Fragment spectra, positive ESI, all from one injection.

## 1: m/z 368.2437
81.070 <0.41> <C6H9+>, 85.065 <0.26> <C5H9O+>, 93.070 <0.38> <C7H9+>, 95.086 <0.59> <C7H11+>, 105.070 <0.32> <C8H9+>, 107.086 <0.52> <C8H11+>, 109.065 <0.24> <C7H9O+>, 109.101 <0.52> <C8H13+>, 119.086 <0.37> <C9H11+>, 121.101 <0.45> <C9H13+>, 123.117 <0.38> <C9H15+>, 131.086 <0.25> <C10H11+>, 133.101 <0.40> <C10H13+>, 145.101 <0.29> <C11H13+>, 147.117 <0.29> <C11H15+>, 159.117 <0.27> <C12H15+>, 171.117 <0.34> <C13H15+>, 173.133 <0.34> <C13H17+>, 185.132 <0.28> <C14H17+>, 261.186 <0.28> <C17H25O2+>, 273.185 <0.29> <C18H25O2+ (C2H9NO3 lost)>, 277.180 <0.45> <C17H25O3+ (C3H9NO2 lost)>, 291.196 <0.33> <C18H27O3+ (C2H7NO2 lost)>, 301.180 <0.30> <C19H25O3+ (CH9NO2 lost)>, 315.195 <0.47> <C20H27O3+ (2 H2O + NH3 lost)>, 319.190 <0.32> <C19H27O4+ (CH7NO lost)>, 333.207 <1.00> <C20H29O4+ (H2O + NH3 lost)>, 351.218 <0.31> <C20H31O5+ (NH3 lost)>
Result: Likely formula C20H30O5 ([M+NH4]+, ion C20H34NO5+). Retention 586 s.

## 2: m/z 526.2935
79.054 <0.07> <C6H7+>, 81.070 <0.07> <C6H9+>, 86.097 <0.10> <C5H12N+>, 91.054 <0.07> <C7H7+>, 93.070 <0.10> <C7H9+>, 95.086 <0.06> <C7H11+>, 104.107 <0.04>, 105.070 <0.06> <C8H9+>, 107.086 <0.05> <C8H11+>, 109.101 <0.03>, 117.070 <0.03>, 119.086 <0.05> <C9H11+>, 121.101 <0.04>, 125.000 <0.04> <C2H6O4P+>, 131.086 <0.04> <C10H11+>, 133.101 <0.04>, 145.101 <0.03>, 184.074 <1.00> <C5H15NO4P+>, 385.274 <0.32> <C25H37O3+>
Result: Ion formula C27H45NO7P+; adduct and structure open. Likely class: Glycerophospholipids. Retention 587 s.

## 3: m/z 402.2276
81.070 <0.07> <C6H9+>, 85.065 <0.05> <C5H9O+>, 93.070 <0.06> <C7H9+>, 95.086 <0.07> <C7H11+>, 105.070 <0.05> <C8H9+>, 107.086 <0.08> <C8H11+>, 109.065 <0.05> <C7H9O+>, 109.101 <0.17> <C8H13+>, 119.085 <0.07> <C9H11+>, 121.101 <0.07> <C9H13+>, 128.071 <0.06> <C6H10NO2+>, 133.101 <0.08> <C10H13+>, 135.081 <0.05> <C9H11O+>, 135.117 <0.05> <C10H15+>, 149.096 <0.06> <C10H13O+>, 153.092 <0.06> <C9H13O2+>, 159.117 <0.07> <C12H15+>, 167.107 <0.05> <C10H15O2+>, 172.061 <0.16> <C7H10NO4+>, 177.128 <0.08> <C12H17O+>, 213.164 <0.09> <C16H21+>, 235.170 <0.08> <C15H23O2+>, 255.233 <0.04>, 321.244 <0.07>, 367.226 <0.06>, 384.217 <0.08> <C23H30NO4+ (H2O lost)>, 385.200 <0.05>, 402.228 <1.00> <C23H32NO5+ (precursor)>
Result: Best ion formula, uncertain: C23H32NO5+. Retention 588 s.

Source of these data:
Source given for the study: Ocean Environmental Samples
Mass spectrometer: Q Exactive
Method: Q Exactive LC-MS
Project: 220420 PlumesBlooms EnvMetabOrbi
Keywords: Ocean
